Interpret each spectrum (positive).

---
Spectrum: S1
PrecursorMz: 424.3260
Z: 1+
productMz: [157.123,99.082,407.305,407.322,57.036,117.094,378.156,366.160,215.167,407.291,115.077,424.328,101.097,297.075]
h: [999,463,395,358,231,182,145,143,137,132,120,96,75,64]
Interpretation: Fragments: 407.305 C21H43O7+, 215.167 C12H23O3+, 157.123 C9H17O2+, 115.077 C6H11O2+, 101.097 C6H13O+, 99.082 C6H11O+. The ion is C21H46NO7+. Class: Organooxygen compounds. (p = 0.99). RT 18.6 min.

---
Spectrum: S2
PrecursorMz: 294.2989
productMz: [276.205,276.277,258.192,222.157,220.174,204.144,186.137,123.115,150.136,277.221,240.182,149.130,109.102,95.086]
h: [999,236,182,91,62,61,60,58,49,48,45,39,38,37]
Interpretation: No annotation. RT 18.6 min.

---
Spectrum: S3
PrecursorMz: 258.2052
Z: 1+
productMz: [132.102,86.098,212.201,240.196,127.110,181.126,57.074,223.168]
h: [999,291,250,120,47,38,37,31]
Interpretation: Peaks explained: 132.102 C6H14NO2+, 86.098 C5H12N+. Likely formula C14H27NO3 ([M+H]+, ion C14H28NO3+). Class: Carboxylic acids and derivatives. (p = 0.96). RT 18.8 min.
Candidates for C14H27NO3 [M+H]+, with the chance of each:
  Leu-C8:0, CCCCCCCC(=O)NC(CC(C)C)C(=O)O 0.14
  3-methyl-2-(octanoylamino)pentanoic acid, CCCCCCCC(=O)NC(C(=O)O)C(C)CC (in silico) 0.06
  something else 0.80

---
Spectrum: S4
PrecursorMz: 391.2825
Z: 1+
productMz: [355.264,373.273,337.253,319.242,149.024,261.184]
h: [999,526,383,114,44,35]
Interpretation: Fragments: 373.273 C24H37O3+, 355.264 C24H35O2+. The ion is C24H39O4+. Class: Steroids and steroid derivatives. (p = 1.00). RT 18.8 min.

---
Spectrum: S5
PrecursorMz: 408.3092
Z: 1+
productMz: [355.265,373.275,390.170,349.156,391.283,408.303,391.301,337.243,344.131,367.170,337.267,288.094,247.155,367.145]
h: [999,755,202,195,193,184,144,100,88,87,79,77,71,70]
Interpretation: Fragment formulas: 391.283 C24H39O4+, 373.275 C24H37O3+, 355.265 C24H35O2+. The ion is C24H42NO4+. Class: Steroids and steroid derivatives. (p = 0.99). RT 18.8 min.
Candidates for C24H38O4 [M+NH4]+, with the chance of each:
  3a,7k-chenodeoxy-cholic-acid, CC(CCC(=O)O)C1CCC2C3C(=O)CC4CC(O)CCC4(C)C3CCC12C 0.10
  CC(CCC(=O)O)C1CCC2C3CC(=O)C4CC(O)CCC4(C)C3CCC12C 0.05
  12-Ketolithocholic acid, CC(CCC(=O)O)C1CCC2C3CCC4CC(O)CCC4(C)C3CC(=O)C12C 0.03
  something else 0.82

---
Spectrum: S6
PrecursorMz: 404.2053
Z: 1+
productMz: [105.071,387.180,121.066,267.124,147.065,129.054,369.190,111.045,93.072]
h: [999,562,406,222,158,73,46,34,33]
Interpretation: Main product ions: 387.180 C22H27O6+, 121.066 C8H9O+, 105.071 C8H9+. Likely formula C22H26O6 ([M+NH4]+, ion C22H30NO6+). (p = 0.99). RT 18.8 min.
Candidates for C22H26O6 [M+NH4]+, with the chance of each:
  Cc1ccc(C2OC3COC(c4ccc(C)cc4)OC3C(C(O)CO)O2)cc1 0.47
  Cc1cccc(C2OC3COC(c4cccc(C)c4)OC3C(C(O)CO)O2)c1 0.06
  Cc1ccccc1C1OC2COC(c3ccccc3C)OC2C(C(O)CO)O1 0.05
  Cc1ccc(C2OCC(C3OC(c4ccc(C)cc4)OC3C(O)CO)O2)cc1 0.04
  something else 0.38

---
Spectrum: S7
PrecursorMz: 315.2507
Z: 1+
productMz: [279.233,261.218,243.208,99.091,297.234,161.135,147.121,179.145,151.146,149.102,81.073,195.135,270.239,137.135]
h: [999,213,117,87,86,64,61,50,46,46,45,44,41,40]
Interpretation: Assigned ions: 279.233 C18H31O2+, 137.135 C10H17+. Likely formula C18H34O4 ([M+H]+, ion C18H35O4+). Class: Fatty Acyls. (p = 0.92). RT 18.9 min.

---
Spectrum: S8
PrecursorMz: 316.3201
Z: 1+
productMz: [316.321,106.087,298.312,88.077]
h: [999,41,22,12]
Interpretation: The ion is C19H42NO2+. (p = 1.00). RT 18.9 min.

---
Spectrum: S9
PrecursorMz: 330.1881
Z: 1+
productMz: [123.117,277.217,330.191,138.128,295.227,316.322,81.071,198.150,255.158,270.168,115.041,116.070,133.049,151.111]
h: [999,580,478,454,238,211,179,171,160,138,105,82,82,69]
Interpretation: Peaks explained: 138.128 C9H16N+, 123.117 C9H15+, 81.071 C6H9+. Likely formula C16H27NO6 ([M+H]+, ion C16H28NO6+). (p = 0.95). RT 18.9 min.

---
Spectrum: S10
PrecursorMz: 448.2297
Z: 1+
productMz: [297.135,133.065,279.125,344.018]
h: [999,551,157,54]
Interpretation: Likely formula C24H30O7 ([M+NH4]+, ion C24H34NO7+). (p = 0.94). RT 18.9 min.

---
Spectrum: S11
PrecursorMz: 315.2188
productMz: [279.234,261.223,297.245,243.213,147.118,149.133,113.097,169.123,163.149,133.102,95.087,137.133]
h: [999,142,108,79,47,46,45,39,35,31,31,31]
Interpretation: Not annotated. RT 19.1 min.

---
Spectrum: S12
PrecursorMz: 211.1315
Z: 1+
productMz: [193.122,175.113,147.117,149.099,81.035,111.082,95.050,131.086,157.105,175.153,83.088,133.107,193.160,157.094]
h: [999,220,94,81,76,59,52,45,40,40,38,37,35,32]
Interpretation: Fragments: 193.122 C12H17O2+, 175.113 C12H15O+, 147.117 C11H15+, 111.082 C7H11O+, 95.050 C6H7O+, 81.035 C5H5O+. The ion is C12H19O3+. (p = 1.00). RT 19.1 min.

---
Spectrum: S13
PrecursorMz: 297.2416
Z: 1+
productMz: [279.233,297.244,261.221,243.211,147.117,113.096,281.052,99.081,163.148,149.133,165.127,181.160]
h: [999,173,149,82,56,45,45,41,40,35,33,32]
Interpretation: Fragments: 279.233 C18H31O2+, 261.221 C18H29O+, 243.211 C18H27+, 147.117 C11H15+. Likely formula C18H32O3 ([M+H]+, ion C18H33O3+). (p = 1.00). RT 19.1 min.

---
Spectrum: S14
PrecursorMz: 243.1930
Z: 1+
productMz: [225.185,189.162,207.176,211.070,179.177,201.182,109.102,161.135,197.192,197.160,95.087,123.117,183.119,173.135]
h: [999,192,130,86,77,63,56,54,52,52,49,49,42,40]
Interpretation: Main product ions: 225.185 C14H25O2+, 207.176 C14H23O+, 197.192 C13H25O+, 109.102 C8H13+. Likely formula C14H26O3 ([M+H]+, ion C14H27O3+). Class: Fatty Acyls. (p = 0.89). RT 19.1 min.

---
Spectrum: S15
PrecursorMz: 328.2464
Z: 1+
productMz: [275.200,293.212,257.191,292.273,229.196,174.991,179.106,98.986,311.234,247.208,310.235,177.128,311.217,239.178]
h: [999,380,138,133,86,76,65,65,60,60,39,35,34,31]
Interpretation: Peaks explained: 293.212 C18H29O3+, 275.200 C18H27O2+, 257.191 C18H25O+. Likely formula C18H30O4 ([M+NH4]+, ion C18H34NO4+). (p = 0.95). RT 19.2 min.

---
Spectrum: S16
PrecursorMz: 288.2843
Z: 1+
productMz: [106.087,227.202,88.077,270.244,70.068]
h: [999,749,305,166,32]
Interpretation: The ion is C17H38NO2+. (p = 0.98). RT 19.2 min.

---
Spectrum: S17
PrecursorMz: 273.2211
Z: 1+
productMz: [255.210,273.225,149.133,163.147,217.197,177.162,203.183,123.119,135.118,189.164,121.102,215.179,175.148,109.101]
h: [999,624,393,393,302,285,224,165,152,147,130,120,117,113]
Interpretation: Fragment formulas: 255.210 C19H27+, 163.147 C12H19+, 149.133 C11H17+. The ion is C19H29O+. Class: Steroids and steroid derivatives. (p = 1.00). RT 19.3 min.

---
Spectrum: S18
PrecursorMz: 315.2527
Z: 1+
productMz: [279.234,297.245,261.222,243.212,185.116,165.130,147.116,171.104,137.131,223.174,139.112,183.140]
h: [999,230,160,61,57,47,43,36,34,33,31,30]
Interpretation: The ion is C18H35O4+. (p = 1.00). RT 19.3 min.

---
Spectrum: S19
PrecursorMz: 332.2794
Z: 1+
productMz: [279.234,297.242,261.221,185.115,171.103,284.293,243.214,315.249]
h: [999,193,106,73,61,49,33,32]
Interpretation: Likely formula C18H34O4 ([M+NH4]+, ion C18H38NO4+). (p = 0.95). RT 19.3 min.

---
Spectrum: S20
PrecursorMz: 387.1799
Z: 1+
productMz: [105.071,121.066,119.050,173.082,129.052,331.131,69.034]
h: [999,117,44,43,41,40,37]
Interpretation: Fragment formulas: 173.082 C8H13O4+, 121.066 C8H9O+, 119.050 C8H7O+, 105.071 C8H9+. Likely formula C22H26O6 ([M+H]+, ion C22H27O6+). (p = 0.90). RT 19.3 min.
Candidates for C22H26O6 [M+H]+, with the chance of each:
  Cc1ccc(C2OC3COC(c4ccc(C)cc4)OC3C(C(O)CO)O2)cc1 0.51
  Cc1ccc(C2OCC(C3OC(c4ccc(C)cc4)OC3C(O)CO)O2)cc1 0.05
  Cc1ccc(C2OCC(C(O)C(O)C3COC(c4ccc(C)cc4)O3)O2)cc1 0.04
  something else 0.40

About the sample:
Instrument: TripleTOF 5600
Study design: Aspergillus sydowii was grown at optimal (1 M) and saturated (5.13 M) NaCl to study the metabolome under hypersaline stress. Culture supernatants were compared with their matching salt media controls without the fungus.
Sample metadata: run type: medium control; material: culture medium; treatment: 1 M NaCl (optimal); method: TripleTOF 5600+ positive, Phenyl-Hexyl nanoLC
Title: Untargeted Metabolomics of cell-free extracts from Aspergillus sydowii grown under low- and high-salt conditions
Tags: untargeted metabolomics, exometabolome, aspergillus
